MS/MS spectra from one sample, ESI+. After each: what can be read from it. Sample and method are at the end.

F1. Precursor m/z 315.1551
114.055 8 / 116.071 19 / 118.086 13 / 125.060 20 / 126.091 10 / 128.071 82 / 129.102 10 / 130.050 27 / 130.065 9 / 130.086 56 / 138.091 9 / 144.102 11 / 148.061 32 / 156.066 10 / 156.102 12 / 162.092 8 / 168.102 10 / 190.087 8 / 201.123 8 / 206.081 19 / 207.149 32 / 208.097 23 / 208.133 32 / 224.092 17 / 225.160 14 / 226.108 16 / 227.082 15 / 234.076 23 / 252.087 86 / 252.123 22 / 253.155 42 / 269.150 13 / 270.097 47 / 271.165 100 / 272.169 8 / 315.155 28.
The ion is C14H23N2O6+. Retention 2.0 min.
Annotated peaks: m/z 315.155 precursor; m/z 271.165 C13H23N2O4+ loss of CO2; m/z 270.097 C12H16NO6+ loss of C2H7N; m/z 269.150 C13H21N2O4+ loss of CH2O2; m/z 253.155 C13H21N2O3+ loss of CH2O3; m/z 252.123 C13H18NO4+ loss of CH5NO2; m/z 252.087 C12H14NO5+ loss of C2H9NO; m/z 234.076 C12H12NO4+ loss of C2H11NO2; m/z 227.082 C13H11N2O2+ loss of CH12O4; m/z 226.108 C11H16NO4+ loss of C3H7NO2; m/z 225.160 C12H21N2O2+ loss of C2H2O4; m/z 224.092 C11H14NO4+ loss of C3H9NO2; m/z 208.133 C12H18NO2+ loss of C2H5NO4; m/z 208.097 C11H14NO3+ loss of C3H9NO3; m/z 207.149 C12H19N2O+ loss of C2H4O5; m/z 206.081 C11H12NO3+ loss of C3H11NO3; m/z 201.123 C9H17N2O3+ loss of C5H6O3; m/z 190.087 C11H12NO2+ loss of C3H11NO4; m/z 168.102 C9H14NO2+ loss of C5H9NO4; m/z 162.092 C10H12NO+ loss of C4H11NO5; m/z 156.102 C8H14NO2+ loss of C6H9NO4; m/z 156.066 C7H10NO3+ loss of C7H13NO3; m/z 148.061 C5H10NO4+ loss of C9H13NO2; m/z 144.102 C7H14NO2+ loss of C7H9NO4; m/z 138.091 C8H12NO+ loss of C6H11NO5; m/z 130.086 C6H12NO2+ loss of C8H11NO4; m/z 130.065 C9H8N+ loss of C5H15NO6; m/z 130.050 C5H8NO3+ loss of C9H15NO3; m/z 129.102 C6H13N2O+ loss of C8H10O5; m/z 128.071 C6H10NO2+ loss of C8H13NO4; m/z 126.091 C7H12NO+ loss of C7H11NO5; m/z 125.060 C7H9O2+ loss of C7H14N2O4; m/z 118.086 C5H12NO2+ loss of C9H11NO4; m/z 116.071 C5H10NO2+ loss of C9H13NO4; m/z 114.055 C5H8NO2+

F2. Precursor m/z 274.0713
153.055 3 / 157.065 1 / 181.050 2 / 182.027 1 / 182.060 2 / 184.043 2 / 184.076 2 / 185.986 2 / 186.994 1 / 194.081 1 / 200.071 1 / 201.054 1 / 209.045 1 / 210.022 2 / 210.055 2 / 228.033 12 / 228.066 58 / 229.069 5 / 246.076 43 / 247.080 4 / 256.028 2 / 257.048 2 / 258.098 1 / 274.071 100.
C14H12NO5+; most likely C14H11NO5 as [M+H]+. No structure assigned. Retention 2.0 min.
Annotated peaks: m/z 274.071 precursor; m/z 246.076 C13H12NO4+ loss of CO; m/z 228.066 C13H10NO3+ loss of CH2O2; m/z 153.055 C8H9O3+ loss of C6H3NO2

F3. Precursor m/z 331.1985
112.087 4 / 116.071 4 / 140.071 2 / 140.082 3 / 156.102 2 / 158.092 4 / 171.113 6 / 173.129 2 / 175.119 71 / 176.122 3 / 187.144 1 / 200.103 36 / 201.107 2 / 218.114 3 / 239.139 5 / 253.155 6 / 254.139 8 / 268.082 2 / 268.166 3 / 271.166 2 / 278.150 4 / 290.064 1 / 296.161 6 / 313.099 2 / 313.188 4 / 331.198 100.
C14H27N4O5+; most likely C14H26N4O5 as [M+H]+. No structure assigned. Retention 2.0 min.
Annotated peaks: m/z 331.198 precursor; m/z 313.188 C14H25N4O4+ loss of H2O; m/z 296.161 C14H22N3O4+ loss of H2O + NH3; m/z 278.150 C14H20N3O3+ loss of 2 H2O + NH3; m/z 254.139 C13H20NO4+ loss of CH7N3O; m/z 253.155 C13H21N2O3+ loss of CH6N2O2; m/z 239.139 C12H19N2O3+ loss of C2H8N2O2; m/z 218.114 C8H16N3O4+ loss of C6H11NO; m/z 200.103 C8H14N3O3+ loss of C6H13NO2; m/z 175.119 C6H15N4O2+ loss of C8H12O3; m/z 171.113 C8H15N2O2+ loss of C6H12N2O3; m/z 158.092 C6H12N3O2+ loss of C8H15NO3; m/z 116.071 C5H10NO2+; m/z 112.087 C5H10N3+

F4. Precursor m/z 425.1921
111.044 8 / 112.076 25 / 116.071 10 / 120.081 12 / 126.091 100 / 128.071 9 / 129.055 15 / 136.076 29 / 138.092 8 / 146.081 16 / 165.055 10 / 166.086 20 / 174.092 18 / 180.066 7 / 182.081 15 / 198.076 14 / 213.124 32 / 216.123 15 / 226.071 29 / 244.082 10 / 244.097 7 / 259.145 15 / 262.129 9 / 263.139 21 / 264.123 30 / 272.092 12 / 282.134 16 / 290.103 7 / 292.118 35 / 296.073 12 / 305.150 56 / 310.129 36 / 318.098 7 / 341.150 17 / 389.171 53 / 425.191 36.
C20H29N2O8+; most likely C20H28N2O8 as [M+H]+. No structure assigned. Likely class: Carboxylic acids and derivatives. Retention 2.0 min.
Annotated peaks: m/z 425.191 precursor; m/z 389.171 C20H25N2O6+ loss of 2 H2O; m/z 341.150 C19H21N2O4+ loss of CH8O4; m/z 310.129 C15H20NO6+ loss of C5H9NO2; m/z 305.150 C16H21N2O4+ loss of C4H8O4; m/z 292.118 C15H18NO5+ loss of C5H11NO3; m/z 290.103 C15H16NO5+ loss of C5H13NO3; m/z 282.134 C14H20NO5+ loss of C6H9NO3; m/z 264.123 C14H18NO4+ loss of C6H11NO4; m/z 263.139 C14H19N2O3+ loss of C6H10O5; m/z 262.129 C11H20NO6+ loss of C9H9NO2; m/z 259.145 C15H19N2O2+ loss of C5H10O6; m/z 244.097 C14H14NO3+ loss of C6H15NO5; m/z 244.082 C10H14NO6+ loss of C10H15NO2; m/z 226.071 C10H12NO5+ loss of C10H17NO3; m/z 216.123 C10H18NO4+; m/z 213.124 C10H17N2O3+; m/z 198.076 C9H12NO4+; m/z 182.081 C9H12NO3+; m/z 180.066 C9H10NO3+; m/z 174.092 C11H12NO+; m/z 166.086 C9H12NO2+; m/z 165.055 C9H9O3+; m/z 146.081 C6H12NO3+; m/z 138.092 C8H12NO+; m/z 136.076 C8H10NO+; m/z 129.055 C6H9O3+; m/z 128.071 C6H10NO2+; m/z 126.091 C7H12NO+; m/z 120.081 C8H10N+; m/z 116.071 C5H10NO2+; m/z 112.076 C6H10NO+; m/z 111.044 C6H7O2+

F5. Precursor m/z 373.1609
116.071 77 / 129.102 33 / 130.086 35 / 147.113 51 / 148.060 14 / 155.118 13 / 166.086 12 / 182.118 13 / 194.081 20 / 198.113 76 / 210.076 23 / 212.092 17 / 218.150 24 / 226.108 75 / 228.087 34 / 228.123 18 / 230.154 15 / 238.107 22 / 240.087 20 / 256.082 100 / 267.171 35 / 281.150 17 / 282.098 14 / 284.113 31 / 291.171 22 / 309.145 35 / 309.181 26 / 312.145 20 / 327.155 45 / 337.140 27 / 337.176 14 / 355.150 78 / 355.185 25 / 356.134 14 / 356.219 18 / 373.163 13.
C16H25N2O8+; most likely C16H24N2O8 as [M+H]+. No structure assigned. Retention 2.0 min.
Annotated peaks: m/z 373.163 precursor; m/z 356.134 C16H22NO8+ loss of NH3; m/z 355.150 C16H23N2O7+ loss of H2O; m/z 337.140 C16H21N2O6+ loss of 2 H2O; m/z 327.155 C15H23N2O6+ loss of CH2O2; m/z 312.145 C15H22NO6+ loss of CH3NO2; m/z 309.145 C15H21N2O5+ loss of CH2O2 + H2O; m/z 284.113 C13H18NO6+ loss of C3H7NO2; m/z 282.098 C13H16NO6+ loss of C3H9NO2; m/z 281.150 C14H21N2O4+ loss of C2H4O4; m/z 267.171 C14H23N2O3+ loss of C2H2O5; m/z 256.082 C11H14NO6+ loss of C5H11NO2; m/z 240.087 C11H14NO5+ loss of C5H11NO3; m/z 238.107 C12H16NO4+ loss of C4H9NO4; m/z 230.154 C15H20NO+ loss of CH5NO7; m/z 228.123 C11H18NO4+ loss of C5H7NO4; m/z 228.087 C10H14NO5+ loss of C6H11NO3; m/z 226.108 C11H16NO4+ loss of C5H9NO4; m/z 212.092 C10H14NO4+ loss of C6H11NO4; m/z 210.076 C10H12NO4+ loss of C6H13NO4; m/z 198.113 C10H16NO3+ loss of C6H9NO5; m/z 194.081 C10H12NO3+ loss of C6H13NO5; m/z 182.118 C10H16NO2+ loss of C6H9NO6; m/z 166.086 C9H12NO2+; m/z 155.118 C8H15N2O+; m/z 148.060 C5H10NO4+; m/z 147.113 C6H15N2O2+; m/z 130.086 C6H12NO2+; m/z 129.102 C6H13N2O+; m/z 116.071 C5H10NO2+

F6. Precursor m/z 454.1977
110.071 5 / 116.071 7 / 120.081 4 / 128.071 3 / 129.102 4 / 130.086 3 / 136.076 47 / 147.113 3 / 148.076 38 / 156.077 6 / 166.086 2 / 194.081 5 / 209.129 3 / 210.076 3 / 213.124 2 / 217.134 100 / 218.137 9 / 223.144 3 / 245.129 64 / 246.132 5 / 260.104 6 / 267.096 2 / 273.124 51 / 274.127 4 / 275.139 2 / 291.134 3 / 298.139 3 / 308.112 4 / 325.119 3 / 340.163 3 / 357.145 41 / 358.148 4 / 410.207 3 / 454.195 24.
C24H28N3O6+; most likely C24H27N3O6 as [M+H]+. No structure assigned. Likely class: Carboxylic acids and derivatives. Retention 2.1 min.
Annotated peaks: m/z 454.195 precursor; m/z 357.145 C19H21N2O5+ loss of C5H7NO; m/z 273.124 C15H17N2O3+ loss of C9H11NO3; m/z 260.104 C13H14N3O3+ loss of C11H14O3; m/z 245.129 C14H17N2O2+; m/z 217.134 C13H17N2O+; m/z 194.081 C10H12NO3+; m/z 156.077 C6H10N3O2+; m/z 148.076 C9H10NO+; m/z 136.076 C8H10NO+; m/z 129.102 C6H13N2O+; m/z 116.071 C5H10NO2+; m/z 110.071 C5H8N3+

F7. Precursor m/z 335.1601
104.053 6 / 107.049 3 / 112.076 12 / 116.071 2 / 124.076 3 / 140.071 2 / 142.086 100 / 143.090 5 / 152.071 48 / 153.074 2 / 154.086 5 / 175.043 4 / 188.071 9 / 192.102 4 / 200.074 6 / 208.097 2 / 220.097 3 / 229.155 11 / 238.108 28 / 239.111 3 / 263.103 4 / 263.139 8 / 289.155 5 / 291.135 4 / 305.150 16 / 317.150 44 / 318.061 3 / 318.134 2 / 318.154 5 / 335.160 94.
C17H23N2O5+; most likely C17H22N2O5 as [M+H]+. No structure assigned. Likely class: Carboxylic acids and derivatives. Retention 2.1 min.
Annotated peaks: m/z 335.160 precursor; m/z 317.150 C17H21N2O4+ loss of H2O; m/z 305.150 C16H21N2O4+ loss of CH2O; m/z 291.135 C15H19N2O4+ loss of C2H4O; m/z 289.155 C16H21N2O3+ loss of CH2O2; m/z 263.139 C14H19N2O3+ loss of C3H4O2; m/z 238.108 C12H16NO4+ loss of C5H7NO; m/z 192.102 C11H14NO2+ loss of C6H9NO3; m/z 188.071 C11H10NO2+ loss of C6H13NO3; m/z 154.086 C8H12NO2+ loss of C9H11NO3; m/z 152.071 C8H10NO2+ loss of C9H13NO3; m/z 142.086 C7H12NO2+ loss of C10H11NO3; m/z 112.076 C6H10NO+

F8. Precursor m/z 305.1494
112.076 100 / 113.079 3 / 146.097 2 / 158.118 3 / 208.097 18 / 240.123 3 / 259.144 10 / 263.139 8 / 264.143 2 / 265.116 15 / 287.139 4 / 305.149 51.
The ion is C16H21N2O4+. Likely class: Carboxylic acids and derivatives. Possibly formed in the source. Retention 2.1 min.
Annotated peaks: m/z 305.149 precursor; m/z 287.139 C16H19N2O3+ loss of H2O; m/z 263.139 C14H19N2O3+ loss of C2H2O; m/z 259.144 C15H19N2O2+ loss of CH2O2; m/z 208.097 C11H14NO3+ loss of C5H7NO; m/z 112.076 C6H10NO+ loss of C10H11NO3

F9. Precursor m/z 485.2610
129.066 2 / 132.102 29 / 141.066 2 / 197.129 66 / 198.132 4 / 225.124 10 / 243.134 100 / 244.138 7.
The ion is C22H37N4O8+. Retention 2.1 min.
Annotated peaks: m/z 243.134 C11H19N2O4+; m/z 225.124 C11H17N2O3+; m/z 197.129 C10H17N2O2+; m/z 132.102 C6H14NO2+

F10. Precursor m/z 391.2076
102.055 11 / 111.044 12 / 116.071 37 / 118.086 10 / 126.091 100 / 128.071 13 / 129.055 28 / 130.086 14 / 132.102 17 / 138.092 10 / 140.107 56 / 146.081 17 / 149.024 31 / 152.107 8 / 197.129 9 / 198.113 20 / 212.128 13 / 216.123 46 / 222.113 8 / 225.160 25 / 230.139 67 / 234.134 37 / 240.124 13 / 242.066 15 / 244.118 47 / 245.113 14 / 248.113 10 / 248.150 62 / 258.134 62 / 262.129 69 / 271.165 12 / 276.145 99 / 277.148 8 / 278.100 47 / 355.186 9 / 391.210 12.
C17H31N2O8+; most likely C17H30N2O8 as [M+H]+. No structure assigned. Likely class: Carboxylic acids and derivatives. Retention 2.1 min.
Annotated peaks: m/z 391.210 precursor; m/z 355.186 C17H27N2O6+ loss of 2 H2O; m/z 276.145 C12H22NO6+ loss of C5H9NO2; m/z 271.165 C13H23N2O4+ loss of C4H8O4; m/z 262.129 C11H20NO6+ loss of C6H11NO2; m/z 258.134 C12H20NO5+ loss of C5H11NO3; m/z 248.150 C11H22NO5+ loss of C6H9NO3; m/z 248.113 C10H18NO6+ loss of C7H13NO2; m/z 245.113 C10H17N2O5+ loss of C7H14O3; m/z 244.118 C11H18NO5+ loss of C6H13NO3; m/z 240.124 C12H18NO4+ loss of C5H13NO4; m/z 234.134 C10H20NO5+ loss of C7H11NO3; m/z 230.139 C11H20NO4+ loss of C6H11NO4; m/z 225.160 C12H21N2O2+ loss of C5H10O6; m/z 216.123 C10H18NO4+ loss of C7H13NO4; m/z 212.128 C11H18NO3+ loss of C6H13NO5; m/z 198.113 C10H16NO3+ loss of C7H15NO5; m/z 197.129 C10H17N2O2+ loss of C7H14O6; m/z 152.107 C9H14NO+; m/z 149.024 C8H5O3+; m/z 146.081 C6H12NO3+; m/z 140.107 C8H14NO+; m/z 138.092 C8H12NO+; m/z 132.102 C6H14NO2+; m/z 130.086 C6H12NO2+; m/z 129.055 C6H9O3+; m/z 128.071 C6H10NO2+; m/z 126.091 C7H12NO+; m/z 118.086 C5H12NO2+; m/z 116.071 C5H10NO2+; m/z 111.044 C6H7O2+; m/z 102.055 C4H8NO2+

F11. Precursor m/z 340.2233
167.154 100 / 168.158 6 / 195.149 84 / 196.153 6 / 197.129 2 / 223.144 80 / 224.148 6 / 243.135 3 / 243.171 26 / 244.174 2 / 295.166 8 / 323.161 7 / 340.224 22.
Tentative composition C17H30N3O4+. Retention 2.2 min.
Annotated peaks: m/z 340.224 precursor; m/z 295.166 C15H23N2O4+ loss of C2H7N; m/z 243.171 C12H23N2O3+ loss of C5H7NO; m/z 223.144 C12H19N2O2+ loss of C5H11NO2; m/z 195.149 C11H19N2O+ loss of C6H11NO3; m/z 167.154 C10H19N2+ loss of C7H11NO4

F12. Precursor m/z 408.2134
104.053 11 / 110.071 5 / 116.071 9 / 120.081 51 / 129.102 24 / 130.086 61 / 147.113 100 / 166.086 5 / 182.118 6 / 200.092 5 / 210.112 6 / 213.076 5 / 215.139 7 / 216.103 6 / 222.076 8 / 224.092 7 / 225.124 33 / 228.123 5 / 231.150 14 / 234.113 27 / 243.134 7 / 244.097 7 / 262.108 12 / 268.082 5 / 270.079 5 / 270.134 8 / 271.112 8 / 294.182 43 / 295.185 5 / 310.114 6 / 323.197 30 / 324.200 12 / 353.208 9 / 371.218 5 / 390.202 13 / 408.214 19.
C20H30N3O6+; most likely C20H29N3O6 as [M+H]+. No structure assigned. Likely class: Carboxylic acids and derivatives. Retention 2.2 min.
Annotated peaks: m/z 408.214 precursor; m/z 390.202 C20H28N3O5+ loss of H2O; m/z 353.208 C18H29N2O5+ loss of C2HNO; m/z 323.197 C17H27N2O4+ loss of C3H3NO2; m/z 294.182 C15H24N3O3+ loss of C5H6O3; m/z 270.134 C13H20NO5+ loss of C7H10N2O; m/z 268.082 C12H14NO6+ loss of C8H16N2; m/z 262.108 C14H16NO4+ loss of C6H14N2O2; m/z 244.097 C14H14NO3+ loss of C6H16N2O3; m/z 243.134 C11H19N2O4+ loss of C9H11NO2; m/z 234.113 C13H16NO3+ loss of C7H14N2O3; m/z 231.150 C14H19N2O+ loss of C6H11NO5; m/z 228.123 C11H18NO4+ loss of C9H12N2O2; m/z 225.124 C11H17N2O3+ loss of C9H13NO3; m/z 224.092 C11H14NO4+ loss of C9H16N2O2; m/z 222.076 C11H12NO4+ loss of C9H18N2O2; m/z 216.103 C13H14NO2+ loss of C7H16N2O4; m/z 215.139 C10H19N2O3+ loss of C10H11NO3; m/z 213.076 C10H13O5+ loss of C10H17N3O; m/z 210.112 C11H16NO3+ loss of C9H14N2O3; m/z 200.092 C9H14NO4+; m/z 182.118 C10H16NO2+; m/z 166.086 C9H12NO2+; m/z 147.113 C6H15N2O2+; m/z 130.086 C6H12NO2+; m/z 129.102 C6H13N2O+; m/z 120.081 C8H10N+; m/z 116.071 C5H10NO2+; m/z 110.071 C5H8N3+

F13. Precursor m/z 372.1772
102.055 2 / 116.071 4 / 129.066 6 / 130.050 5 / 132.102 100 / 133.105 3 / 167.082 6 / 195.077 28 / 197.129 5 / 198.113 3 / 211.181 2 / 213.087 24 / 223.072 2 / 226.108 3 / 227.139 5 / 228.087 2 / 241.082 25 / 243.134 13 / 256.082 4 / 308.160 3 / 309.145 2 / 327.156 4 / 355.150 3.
C16H26N3O7+; most likely C16H25N3O7 as [M+H]+. No structure assigned. Retention 2.2 min.
Chance of each structure: Glu-Glu-Ile, CCC(C)C(NC(=O)C(CCC(=O)O)NC(=O)C(N)CCC(=O)O)C(=O)O as [M+H-H2O]+, p=5%; Glu-Glu-Leu, CC(C)CC(NC(=O)C(CCC(=O)O)NC(=O)C(N)CCC(=O)O)C(=O)O as [M+H-H2O]+, p=4%; CCC(C)C(NC(=O)C(CCC(=O)O)NC(=O)C1CCC(=O)N1)C(=O)O as [M+H]+ (in silico), p=4%; other, p=87%
Annotated peaks: m/z 327.156 C15H23N2O6+ loss of CH3NO; m/z 256.082 C11H14NO6+ loss of C5H12N2O; m/z 243.134 C11H19N2O4+ loss of C5H7NO3; m/z 241.082 C10H13N2O5+ loss of C6H13NO2; m/z 227.139 C11H19N2O3+ loss of C5H7NO4; m/z 213.087 C9H13N2O4+ loss of C7H13NO3; m/z 197.129 C10H17N2O2+ loss of C6H9NO5; m/z 195.077 C9H11N2O3+ loss of C7H15NO4; m/z 167.082 C8H11N2O2+; m/z 132.102 C6H14NO2+; m/z 130.050 C5H8NO3+; m/z 129.066 C5H9N2O2+; m/z 116.071 C5H10NO2+

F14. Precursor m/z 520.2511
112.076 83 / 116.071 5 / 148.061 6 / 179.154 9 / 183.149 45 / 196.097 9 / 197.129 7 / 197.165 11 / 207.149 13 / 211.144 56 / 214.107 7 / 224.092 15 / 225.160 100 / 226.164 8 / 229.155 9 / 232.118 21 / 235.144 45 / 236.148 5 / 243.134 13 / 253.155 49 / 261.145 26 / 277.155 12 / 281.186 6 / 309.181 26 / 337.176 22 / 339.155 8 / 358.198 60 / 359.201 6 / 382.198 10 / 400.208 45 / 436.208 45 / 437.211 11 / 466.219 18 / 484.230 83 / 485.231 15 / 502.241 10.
C22H38N3O11+; most likely C22H37N3O11 as [M+H]+. No structure assigned. Retention 2.2 min.
Annotated peaks: m/z 502.241 C22H36N3O10+ loss of H2O; m/z 484.230 C22H34N3O9+ loss of 2 H2O; m/z 466.219 C22H32N3O8+ loss of 3 H2O; m/z 436.208 C21H30N3O7+ loss of CH8O4; m/z 400.208 C18H30N3O7+ loss of C4H8O4; m/z 382.198 C18H28N3O6+ loss of C4H10O5; m/z 358.198 C16H28N3O6+ loss of C6H10O5; m/z 339.155 C16H23N2O6+ loss of C6H15NO5; m/z 337.176 C17H25N2O5+ loss of C5H13NO6; m/z 309.181 C16H25N2O4+; m/z 281.186 C15H25N2O3+; m/z 277.155 C15H21N2O3+; m/z 261.145 C11H21N2O5+; m/z 253.155 C13H21N2O3+; m/z 243.134 C11H19N2O4+; m/z 235.144 C13H19N2O2+; m/z 232.118 C10H18NO5+; m/z 229.155 C11H21N2O3+; m/z 225.160 C12H21N2O2+; m/z 224.092 C11H14NO4+; m/z 214.107 C10H16NO4+; m/z 211.144 C11H19N2O2+; m/z 207.149 C12H19N2O+; m/z 197.165 C11H21N2O+; m/z 197.129 C10H17N2O2+; m/z 196.097 C10H14NO3+; m/z 183.149 C10H19N2O+; m/z 179.154 C11H19N2+; m/z 148.061 C5H10NO4+; m/z 116.071 C5H10NO2+; m/z 112.076 C6H10NO+

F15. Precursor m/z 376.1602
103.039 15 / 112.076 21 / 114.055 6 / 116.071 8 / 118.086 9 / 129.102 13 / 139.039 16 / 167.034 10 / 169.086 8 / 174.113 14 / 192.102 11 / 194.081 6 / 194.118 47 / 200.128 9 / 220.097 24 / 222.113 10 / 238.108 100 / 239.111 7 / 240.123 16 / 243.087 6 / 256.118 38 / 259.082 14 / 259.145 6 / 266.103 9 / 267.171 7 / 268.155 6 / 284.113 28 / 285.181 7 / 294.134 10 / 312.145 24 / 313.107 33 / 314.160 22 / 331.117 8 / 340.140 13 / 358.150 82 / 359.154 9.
The ion is C16H26NO9+. Likely class: Carboxylic acids and derivatives. Retention 2.3 min.
Annotated peaks: m/z 358.150 C16H24NO8+ loss of H2O; m/z 340.140 C16H22NO7+ loss of 2 H2O; m/z 314.160 C15H24NO6+ loss of CH2O3; m/z 312.145 C15H22NO6+ loss of CH2O2 + H2O; m/z 294.134 C15H20NO5+ loss of CH6O4; m/z 284.113 C13H18NO6+ loss of C3H8O3; m/z 268.155 C14H22NO4+ loss of C2H4O5; m/z 266.103 C13H16NO5+ loss of C3H10O4; m/z 259.082 C11H15O7+ loss of C5H11NO2; m/z 256.118 C12H18NO5+ loss of C4H8O4; m/z 243.087 C11H15O6+ loss of C5H11NO3; m/z 240.123 C12H18NO4+ loss of C4H8O5; m/z 238.108 C12H16NO4+ loss of C4H10O5; m/z 222.113 C12H16NO3+ loss of C4H10O6; m/z 200.128 C10H18NO3+ loss of C6H8O6; m/z 194.118 C11H16NO2+ loss of C5H10O7; m/z 194.081 C10H12NO3+ loss of C6H14O6; m/z 192.102 C11H14NO2+ loss of C5H12O7; m/z 174.113 C8H16NO3+; m/z 169.086 C9H13O3+; m/z 167.034 C8H7O4+; m/z 139.039 C7H7O3+; m/z 118.086 C5H12NO2+; m/z 116.071 C5H10NO2+; m/z 114.055 C5H8NO2+; m/z 112.076 C6H10NO+; m/z 103.039 C4H7O3+

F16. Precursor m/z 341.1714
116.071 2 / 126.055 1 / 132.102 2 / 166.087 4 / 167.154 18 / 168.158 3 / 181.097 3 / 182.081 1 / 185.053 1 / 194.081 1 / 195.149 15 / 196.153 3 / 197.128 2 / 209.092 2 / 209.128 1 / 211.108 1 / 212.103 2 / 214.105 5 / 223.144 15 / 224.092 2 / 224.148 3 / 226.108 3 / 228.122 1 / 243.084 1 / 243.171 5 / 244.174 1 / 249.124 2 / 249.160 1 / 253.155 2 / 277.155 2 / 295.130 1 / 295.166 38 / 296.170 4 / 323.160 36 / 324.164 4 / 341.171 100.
C16H25N2O6+; most likely C16H24N2O6 as [M+H]+. No structure assigned. Retention 2.3 min.
Annotated peaks: m/z 341.171 precursor; m/z 323.160 C16H23N2O5+ loss of H2O; m/z 295.166 C15H23N2O4+ loss of CH2O2; m/z 277.155 C15H21N2O3+ loss of CH2O2 + H2O; m/z 253.155 C13H21N2O3+ loss of C3H4O3; m/z 249.124 C13H17N2O3+ loss of C3H8O3; m/z 243.171 C12H23N2O3+ loss of C4H2O3; m/z 226.108 C11H16NO4+ loss of C5H9NO2; m/z 223.144 C12H19N2O2+ loss of C4H6O4; m/z 209.092 C10H13N2O3+ loss of C6H12O3; m/z 197.128 C10H17N2O2+ loss of C6H8O4; m/z 195.149 C11H19N2O+ loss of C5H6O5; m/z 181.097 C9H13N2O2+ loss of C7H12O4; m/z 167.154 C10H19N2+ loss of C6H6O6; m/z 166.087 C9H12NO2+ loss of C7H13NO4; m/z 132.102 C6H14NO2+; m/z 116.071 C5H10NO2+

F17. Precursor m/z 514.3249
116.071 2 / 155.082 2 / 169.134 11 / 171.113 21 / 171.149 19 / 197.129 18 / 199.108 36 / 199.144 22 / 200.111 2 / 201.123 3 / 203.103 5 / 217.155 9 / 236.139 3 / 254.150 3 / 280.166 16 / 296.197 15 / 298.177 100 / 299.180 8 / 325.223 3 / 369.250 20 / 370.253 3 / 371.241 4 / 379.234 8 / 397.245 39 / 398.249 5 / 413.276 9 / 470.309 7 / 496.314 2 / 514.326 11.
C24H44N5O7+; most likely C24H43N5O7 as [M+H]+. No structure assigned. Likely class: Polypeptides. Retention 2.4 min.
Chance of each structure for C24H43N5O7 [M+H]+: CC(C)C(NC(=O)C(NC(=O)C(NC(=O)C1CCCN1C(=O)C(N)C(C)O)C(C)C)C(C)C)C(=O)O (in silico), p=11%; other, p=89%
Annotated peaks: m/z 514.326 precursor; m/z 413.276 C20H37N4O5+ loss of C4H7NO2; m/z 397.245 C19H33N4O5+ loss of C5H11NO2; m/z 379.234 C19H31N4O4+ loss of C5H13NO3; m/z 369.250 C18H33N4O4+ loss of C6H11NO3; m/z 298.177 C14H24N3O4+; m/z 296.197 C15H26N3O3+; m/z 280.166 C14H22N3O3+; m/z 217.155 C10H21N2O3+; m/z 203.103 C8H15N2O4+; m/z 199.144 C10H19N2O2+; m/z 199.108 C9H15N2O3+; m/z 197.129 C10H17N2O2+; m/z 171.149 C9H19N2O+; m/z 171.113 C8H15N2O2+; m/z 169.134 C9H17N2O+

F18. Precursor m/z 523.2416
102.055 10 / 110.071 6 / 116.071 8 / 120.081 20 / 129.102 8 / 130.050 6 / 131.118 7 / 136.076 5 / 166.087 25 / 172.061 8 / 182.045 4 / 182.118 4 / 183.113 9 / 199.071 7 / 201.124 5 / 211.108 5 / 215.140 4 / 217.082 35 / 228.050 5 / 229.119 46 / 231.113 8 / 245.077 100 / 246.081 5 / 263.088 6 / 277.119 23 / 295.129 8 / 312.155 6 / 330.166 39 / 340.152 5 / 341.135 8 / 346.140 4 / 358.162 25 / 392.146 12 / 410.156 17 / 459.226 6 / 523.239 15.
C24H35N4O9+; most likely C24H34N4O9 as [M+H]+. No structure assigned. Retention 2.4 min.
Annotated peaks: m/z 523.239 precursor; m/z 459.226 C23H31N4O6+ loss of CH2O2 + H2O; m/z 410.156 C18H24N3O8+ loss of C6H11NO; m/z 392.146 C18H22N3O7+ loss of C6H13NO2; m/z 358.162 C15H24N3O7+ loss of C9H11NO2; m/z 341.135 C15H21N2O7+ loss of C9H14N2O2; m/z 330.166 C14H24N3O6+ loss of C10H11NO3; m/z 312.155 C14H22N3O5+; m/z 295.129 C14H19N2O5+; m/z 277.119 C14H17N2O4+; m/z 263.088 C9H15N2O7+; m/z 245.077 C9H13N2O6+; m/z 231.113 C13H15N2O2+; m/z 229.119 C10H17N2O4+; m/z 228.050 C9H10NO6+; m/z 217.082 C8H13N2O5+; m/z 211.108 C10H15N2O3+; m/z 201.124 C9H17N2O3+; m/z 199.071 C8H11N2O4+; m/z 183.113 C9H15N2O2+; m/z 182.118 C10H16NO2+; m/z 182.045 C8H8NO4+; m/z 172.061 C7H10NO4+; m/z 166.087 C9H12NO2+; m/z 136.076 C8H10NO+; m/z 131.118 C6H15N2O+; m/z 130.050 C5H8NO3+; m/z 129.102 C6H13N2O+; m/z 120.081 C8H10N+; m/z 116.071 C5H10NO2+; m/z 110.071 C5H8N3+; m/z 102.055 C4H8NO2+

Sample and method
Organism: Novosphingobium sp. CF614
MS platform: Q Exactive
Preparation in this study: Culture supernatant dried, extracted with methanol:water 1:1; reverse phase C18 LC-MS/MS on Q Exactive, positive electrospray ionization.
Medium: R2A
Method: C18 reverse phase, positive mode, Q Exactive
Extract: methanol-water (1:1)
Strain: Novosphingobium sp. CF614
Material: culture supernatant
Title: Populus trees 153 microbial isolates
